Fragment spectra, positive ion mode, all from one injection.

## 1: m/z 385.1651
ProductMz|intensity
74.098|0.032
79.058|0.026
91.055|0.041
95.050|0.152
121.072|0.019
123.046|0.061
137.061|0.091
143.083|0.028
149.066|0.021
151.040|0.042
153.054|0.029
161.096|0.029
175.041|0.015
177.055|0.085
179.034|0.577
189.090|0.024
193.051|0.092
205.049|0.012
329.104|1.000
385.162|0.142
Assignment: Ion C22H25O6+, likely [M+H]+ of C22H24O6; structure open. It comes off at 332 s.
Peak formulas, by exact mass: 91.055 C7H7+ | 137.061 C8H9O2+ | 177.055 C10H9O3+ | 179.034 C9H7O4+ | 329.104 C18H17O6+ (loss of C4H8) | 385.162 precursor

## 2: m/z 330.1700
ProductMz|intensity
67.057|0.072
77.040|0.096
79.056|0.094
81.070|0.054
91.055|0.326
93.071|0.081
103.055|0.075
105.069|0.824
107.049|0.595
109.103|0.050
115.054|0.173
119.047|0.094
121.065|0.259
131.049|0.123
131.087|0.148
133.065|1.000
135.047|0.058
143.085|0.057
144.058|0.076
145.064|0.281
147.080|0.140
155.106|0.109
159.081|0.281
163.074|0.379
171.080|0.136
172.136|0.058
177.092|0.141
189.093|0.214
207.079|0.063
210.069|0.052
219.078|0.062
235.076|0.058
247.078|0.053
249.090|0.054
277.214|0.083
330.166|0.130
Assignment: Formula C19H20O4, ion [M+NH4]+. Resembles 2,2`-{Methylenebis[(4,1-phenylene)oxymethylene]}bis(oxirane) (c1(Cc2ccc(OCC3CO3)cc2)ccc(OCC2CO2)cc1) but not peak for peak; possibly an isomer. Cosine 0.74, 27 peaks. It comes off at 343 s.
Peak formulas, by exact mass: 81.070 C6H9+ | 91.055 C7H7+ | 93.071 C7H9+ | 103.055 C8H7+ | 107.049 C7H7O+ | 115.054 C9H7+ | 121.065 C8H9O+ | 133.065 C9H9O+ | 143.085 C11H11+ | 147.080 C10H11O+ | 159.081 C11H11O+ | 171.080 C12H11O+ | 235.076 C16H11O2+ (loss of C3H13NO2)

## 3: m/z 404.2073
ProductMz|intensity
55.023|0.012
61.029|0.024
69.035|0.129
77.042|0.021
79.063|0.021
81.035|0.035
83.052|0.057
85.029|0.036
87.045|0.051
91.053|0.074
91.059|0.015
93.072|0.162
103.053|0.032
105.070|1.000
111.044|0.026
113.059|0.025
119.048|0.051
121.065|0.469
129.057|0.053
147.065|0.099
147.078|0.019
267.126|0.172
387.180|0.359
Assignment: Ion C22H30NO6+, likely [M+NH4]+ of C22H26O6; structure open. It comes off at 323 s.
Ranked candidates for C22H26O6 [M+NH4]+: Cc1ccc(C2OC3COC(c4ccc(C)cc4)OC3C(C(O)CO)O2)cc1: 47% | Cc1cccc(C2OC3COC(c4cccc(C)c4)OC3C(C(O)CO)O2)c1: 6% | Cc1ccccc1C1OC2COC(c3ccccc3C)OC2C(C(O)CO)O1: 5% | Cc1ccc(C2OCC(C3OC(c4ccc(C)cc4)OC3C(O)CO)O2)cc1: 4% | none of these: 38%
Peak formulas, by exact mass: 87.045 C4H7O2+ | 105.070 C8H9+ | 121.065 C8H9O+ | 147.065 C6H11O4+ | 267.126 C17H17NO2+• | 387.180 C22H27O6+ (loss of NH3)

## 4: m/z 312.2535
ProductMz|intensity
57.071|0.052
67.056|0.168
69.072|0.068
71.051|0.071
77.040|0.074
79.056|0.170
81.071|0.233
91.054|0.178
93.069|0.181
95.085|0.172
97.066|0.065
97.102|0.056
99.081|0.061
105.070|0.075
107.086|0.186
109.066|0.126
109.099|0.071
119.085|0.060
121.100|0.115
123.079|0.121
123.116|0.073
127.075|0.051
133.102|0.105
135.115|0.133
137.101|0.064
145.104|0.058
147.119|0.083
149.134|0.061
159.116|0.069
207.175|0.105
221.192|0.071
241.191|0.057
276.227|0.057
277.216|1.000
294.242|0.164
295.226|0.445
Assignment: Composition C18H34NO3+; not identified further. It comes off at 323 s.
Peak formulas, by exact mass: 57.071 C4H9+ | 91.054 C7H7+ | 93.069 C7H9+ | 95.085 C7H11+ | 97.102 C7H13+ | 99.081 C6H11O+ | 105.070 C8H9+ | 107.086 C8H11+ | 109.066 C7H9O+ | 119.085 C9H11+ | 127.075 C7H11O2+ | 133.102 C10H13+ | 207.175 C14H23O+ | 221.192 C15H25O+ (loss of C3H9NO2) | 277.216 C18H29O2+ (loss of H2O + NH3) | 294.242 C18H32NO2+ (loss of H2O) | 295.226 C18H31O3+ (loss of NH3)

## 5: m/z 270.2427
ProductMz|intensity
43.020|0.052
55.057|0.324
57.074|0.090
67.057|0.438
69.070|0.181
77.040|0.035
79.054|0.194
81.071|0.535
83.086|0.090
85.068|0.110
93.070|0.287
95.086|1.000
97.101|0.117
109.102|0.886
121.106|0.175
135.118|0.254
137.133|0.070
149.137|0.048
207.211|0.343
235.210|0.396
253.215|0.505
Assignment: Composition C16H32NO2+; not identified further. It comes off at 368 s.
Peak formulas, by exact mass: 69.070 C5H9+ | 79.054 C6H7+ | 81.071 C6H9+ | 83.086 C6H11+ | 93.070 C7H9+ | 95.086 C7H11+ | 97.101 C7H13+ | 109.102 C8H13+ | 135.118 C10H15+ | 137.133 C10H17+ | 207.211 C15H27+ (loss of CH5NO2)

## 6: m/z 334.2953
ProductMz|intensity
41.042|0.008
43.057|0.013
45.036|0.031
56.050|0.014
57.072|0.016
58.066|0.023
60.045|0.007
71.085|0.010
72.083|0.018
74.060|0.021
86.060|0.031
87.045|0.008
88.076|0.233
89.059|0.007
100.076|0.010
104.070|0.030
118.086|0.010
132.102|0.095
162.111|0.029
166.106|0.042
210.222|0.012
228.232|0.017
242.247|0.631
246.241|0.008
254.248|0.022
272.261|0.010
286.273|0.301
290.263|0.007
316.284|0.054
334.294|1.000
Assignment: Composition C18H40NO4+; not identified further. Class: Organonitrogen compounds. It comes off at 352 s.
Peak formulas, by exact mass: 86.060 C4H8NO+ | 88.076 C4H10NO+ | 104.070 C4H10NO2+ | 132.102 C6H14NO2+ | 242.247 C15H32NO+ (loss of C3H8O3) | 286.273 C17H36NO2+ (loss of CH4O2) | 316.284 C18H38NO3+ (loss of H2O) | 334.294 precursor

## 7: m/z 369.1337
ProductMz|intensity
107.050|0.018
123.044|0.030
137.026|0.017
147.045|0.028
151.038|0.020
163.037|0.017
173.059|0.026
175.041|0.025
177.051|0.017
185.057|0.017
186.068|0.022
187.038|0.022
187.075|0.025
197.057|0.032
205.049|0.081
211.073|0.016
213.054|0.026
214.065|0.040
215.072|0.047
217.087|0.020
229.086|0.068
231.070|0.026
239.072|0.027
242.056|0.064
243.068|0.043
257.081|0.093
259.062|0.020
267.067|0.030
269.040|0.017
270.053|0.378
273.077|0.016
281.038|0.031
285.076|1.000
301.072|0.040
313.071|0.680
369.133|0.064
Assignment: Ion C21H21O6+, likely [M+H]+ of C21H20O6; structure open. It comes off at 335 s.
Ranked candidates for C21H20O6 [M+H]+: Glycycoumarin, COc1c(CC=C(C)C)c(O)cc2oc(=O)c(-c3ccc(O)cc3O)cc12: 29% | Ebenfuran III, COc1cc2oc(-c3ccc(O)cc3O)c(C=O)c2c(O)c1CC=C(C)C: 8% | COc1cc2oc(=O)c(-c3ccc(O)cc3O)cc2c(O)c1CC=C(C)C: 5% | none of these: 58%
Peak formulas, by exact mass: 205.049 C11H9O4+ | 215.072 C13H11O3+ | 229.086 C14H13O3+ | 257.081 C15H13O4+ | 270.053 C15H10O5+• | 285.076 C16H13O5+ (loss of C5H8O) | 301.072 C16H13O6+ (loss of C5H8) | 313.071 C17H13O6+ (loss of C4H8) | 369.133 precursor

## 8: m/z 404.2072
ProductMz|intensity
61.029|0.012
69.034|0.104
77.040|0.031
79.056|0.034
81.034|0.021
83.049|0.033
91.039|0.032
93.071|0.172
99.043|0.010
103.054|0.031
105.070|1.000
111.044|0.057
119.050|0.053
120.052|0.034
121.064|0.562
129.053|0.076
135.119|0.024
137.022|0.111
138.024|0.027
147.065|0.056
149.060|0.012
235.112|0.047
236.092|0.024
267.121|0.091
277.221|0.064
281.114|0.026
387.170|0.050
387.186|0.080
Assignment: Composition C22H30NO6+; not identified further. It comes off at 342 s.
Peak formulas, by exact mass: 69.034 C4H5O+ | 93.071 C7H9+ | 105.070 C8H9+ | 111.044 C6H7O2+ | 119.050 C8H7O+ | 121.064 C8H9O+ | 147.065 C6H11O4+

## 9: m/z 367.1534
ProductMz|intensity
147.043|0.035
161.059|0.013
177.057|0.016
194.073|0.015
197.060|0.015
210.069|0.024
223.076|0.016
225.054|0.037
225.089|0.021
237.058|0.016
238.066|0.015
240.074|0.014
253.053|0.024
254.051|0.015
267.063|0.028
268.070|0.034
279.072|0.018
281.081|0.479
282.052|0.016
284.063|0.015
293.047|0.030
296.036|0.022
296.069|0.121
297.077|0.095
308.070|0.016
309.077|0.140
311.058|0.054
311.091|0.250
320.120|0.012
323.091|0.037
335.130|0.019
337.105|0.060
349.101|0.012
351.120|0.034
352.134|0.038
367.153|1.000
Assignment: Ion C22H23O5+, likely [M+H]+ of C22H22O5; structure open. It comes off at 350 s.
Peak formulas, by exact mass: 147.043 C9H7O2+ | 225.054 C14H9O3+ | 281.081 C17H13O4+ (loss of C5H10O) | 296.069 C17H12O5+• | 297.077 C17H13O5+ (loss of C5H10) | 309.077 C18H13O5+ (loss of C4H10) | 311.091 C18H15O5+ (loss of C4H8) | 323.091 C19H15O5+ (loss of C3H8) | 367.153 precursor

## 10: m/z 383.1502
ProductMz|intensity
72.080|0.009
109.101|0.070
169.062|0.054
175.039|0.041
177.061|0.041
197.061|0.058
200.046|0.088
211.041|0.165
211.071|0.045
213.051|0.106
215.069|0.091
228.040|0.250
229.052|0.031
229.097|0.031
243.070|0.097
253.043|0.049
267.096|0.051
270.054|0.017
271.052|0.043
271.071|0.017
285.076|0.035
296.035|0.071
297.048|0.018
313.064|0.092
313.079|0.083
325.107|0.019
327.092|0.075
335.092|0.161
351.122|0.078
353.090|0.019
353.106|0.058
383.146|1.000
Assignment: Unknown. It comes off at 320 s.

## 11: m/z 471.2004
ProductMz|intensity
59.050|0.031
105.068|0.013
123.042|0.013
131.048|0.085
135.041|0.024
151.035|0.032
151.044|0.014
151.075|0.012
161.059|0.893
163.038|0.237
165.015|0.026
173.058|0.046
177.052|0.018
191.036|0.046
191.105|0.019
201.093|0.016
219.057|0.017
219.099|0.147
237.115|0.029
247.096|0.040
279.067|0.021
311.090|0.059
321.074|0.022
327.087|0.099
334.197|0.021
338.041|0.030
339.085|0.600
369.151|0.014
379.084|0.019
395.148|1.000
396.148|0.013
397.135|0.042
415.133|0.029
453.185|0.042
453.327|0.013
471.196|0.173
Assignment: Composition C26H31O8+; not identified further. Another ion of the same compound would help confirm this. It comes off at 355 s.
Peak formulas, by exact mass: 163.038 C9H7O3+ | 247.096 C14H15O4+ | 311.090 C18H15O5+ | 327.087 C18H15O6+ | 339.085 C19H15O6+ | 395.148 C23H23O6+ (loss of C3H8O2)

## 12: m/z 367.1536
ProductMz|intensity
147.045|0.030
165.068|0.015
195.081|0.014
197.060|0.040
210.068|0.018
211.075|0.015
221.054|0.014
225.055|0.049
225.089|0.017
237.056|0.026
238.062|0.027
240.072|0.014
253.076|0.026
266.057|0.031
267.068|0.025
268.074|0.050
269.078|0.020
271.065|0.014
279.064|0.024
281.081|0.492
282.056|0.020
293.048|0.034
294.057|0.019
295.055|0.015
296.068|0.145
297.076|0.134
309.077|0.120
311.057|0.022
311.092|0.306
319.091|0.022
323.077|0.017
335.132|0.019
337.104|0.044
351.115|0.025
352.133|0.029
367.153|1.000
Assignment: Ion C22H23O5+, likely [M+H]+ of C22H22O5; structure open. It comes off at 353 s.
Peak formulas, by exact mass: 197.060 C13H9O2+ | 225.055 C14H9O3+ | 237.056 C15H9O3+ | 268.074 C16H12O4+• | 281.081 C17H13O4+ (loss of C5H10O) | 296.068 C17H12O5+• | 297.076 C17H13O5+ (loss of C5H10) | 309.077 C18H13O5+ (loss of C4H10) | 311.092 C18H15O5+ (loss of C4H8) | 367.153 precursor

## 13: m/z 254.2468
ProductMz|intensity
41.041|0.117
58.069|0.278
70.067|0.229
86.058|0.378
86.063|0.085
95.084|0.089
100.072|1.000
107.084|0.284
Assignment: Unassigned. It comes off at 349 s.

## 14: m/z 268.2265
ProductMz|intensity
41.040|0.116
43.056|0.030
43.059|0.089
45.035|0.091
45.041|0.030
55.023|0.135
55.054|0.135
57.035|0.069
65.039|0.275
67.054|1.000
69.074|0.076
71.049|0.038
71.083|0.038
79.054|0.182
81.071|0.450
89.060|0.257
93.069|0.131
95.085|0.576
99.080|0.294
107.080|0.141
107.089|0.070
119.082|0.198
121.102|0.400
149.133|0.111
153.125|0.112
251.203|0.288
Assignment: Composition C16H30NO2+; not identified further. It comes off at 365 s.
Peak formulas, by exact mass: 55.054 C4H7+ | 57.035 C3H5O+ | 65.039 C5H5+ | 67.054 C5H7+ | 79.054 C6H7+ | 81.071 C6H9+ | 95.085 C7H11+ | 99.080 C6H11O+ | 121.102 C9H13+ | 149.133 C11H17+

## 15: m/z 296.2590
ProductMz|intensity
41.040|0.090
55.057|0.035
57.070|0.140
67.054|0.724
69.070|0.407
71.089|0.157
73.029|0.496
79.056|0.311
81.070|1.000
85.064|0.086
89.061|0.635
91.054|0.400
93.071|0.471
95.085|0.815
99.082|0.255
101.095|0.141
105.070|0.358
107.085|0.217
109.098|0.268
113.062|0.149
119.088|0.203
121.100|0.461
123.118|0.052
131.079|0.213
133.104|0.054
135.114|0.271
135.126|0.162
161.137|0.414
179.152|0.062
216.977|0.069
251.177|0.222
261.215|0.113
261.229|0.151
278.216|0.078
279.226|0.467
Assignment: Composition C18H34NO2+; not identified further. It comes off at 367 s.
Peak formulas, by exact mass: 41.040 C3H5+ | 57.070 C4H9+ | 67.054 C5H7+ | 69.070 C5H9+ | 73.029 C3H5O2+ | 81.070 C6H9+ | 85.064 C5H9O+ | 91.054 C7H7+ | 93.071 C7H9+ | 95.085 C7H11+ | 105.070 C8H9+ | 107.085 C8H11+ | 123.118 C9H15+

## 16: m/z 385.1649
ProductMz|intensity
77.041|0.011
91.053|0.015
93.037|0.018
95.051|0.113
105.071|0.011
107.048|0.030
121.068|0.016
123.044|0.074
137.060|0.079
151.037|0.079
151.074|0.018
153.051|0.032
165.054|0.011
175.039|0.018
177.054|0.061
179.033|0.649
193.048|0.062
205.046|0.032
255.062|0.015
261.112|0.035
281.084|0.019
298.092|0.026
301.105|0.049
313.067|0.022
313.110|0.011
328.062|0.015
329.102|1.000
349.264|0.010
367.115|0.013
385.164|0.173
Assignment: Ion C22H25O6+, likely [M+H]+ of C22H24O6; structure open. It comes off at 331 s.
Peak formulas, by exact mass: 123.044 C7H7O2+ | 137.060 C8H9O2+ | 177.054 C10H9O3+ | 179.033 C9H7O4+ | 301.105 C17H17O5+ (loss of C5H8O) | 329.102 C18H17O6+ (loss of C4H8) | 385.164 precursor

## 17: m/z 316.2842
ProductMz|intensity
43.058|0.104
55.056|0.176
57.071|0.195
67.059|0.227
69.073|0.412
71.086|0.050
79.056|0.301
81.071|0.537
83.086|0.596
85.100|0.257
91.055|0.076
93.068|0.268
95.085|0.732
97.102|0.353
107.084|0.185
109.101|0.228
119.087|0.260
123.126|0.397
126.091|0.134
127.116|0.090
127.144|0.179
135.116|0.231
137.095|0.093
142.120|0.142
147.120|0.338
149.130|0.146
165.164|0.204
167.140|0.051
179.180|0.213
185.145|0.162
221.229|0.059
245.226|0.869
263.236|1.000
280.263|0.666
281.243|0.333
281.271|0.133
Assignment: Composition C18H38NO3+; not identified further. It comes off at 365 s.
Peak formulas, by exact mass: 57.071 C4H9+ | 71.086 C5H11+ | 83.086 C6H11+ | 91.055 C7H7+ | 95.085 C7H11+ | 97.102 C7H13+ | 109.101 C8H13+ | 165.164 C12H21+ | 245.226 C18H29+ (loss of H9NO3) | 263.236 C18H31O+ (loss of 2 H2O + NH3) | 280.263 C18H34NO+ (loss of 2 H2O)

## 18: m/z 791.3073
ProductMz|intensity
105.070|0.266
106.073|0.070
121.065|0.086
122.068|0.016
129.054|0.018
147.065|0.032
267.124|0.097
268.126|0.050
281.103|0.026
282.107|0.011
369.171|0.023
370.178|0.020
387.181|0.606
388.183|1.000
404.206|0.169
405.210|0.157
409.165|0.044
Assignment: No confident match or formula. It comes off at 325 s.

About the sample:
Source given for the study: unidentified soil organisms
Mass spectrometer: TripleTOF 5600
Study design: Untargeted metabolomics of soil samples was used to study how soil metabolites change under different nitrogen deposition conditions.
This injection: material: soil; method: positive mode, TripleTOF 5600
Data set: Nitrogen deposition soil samples
Accession: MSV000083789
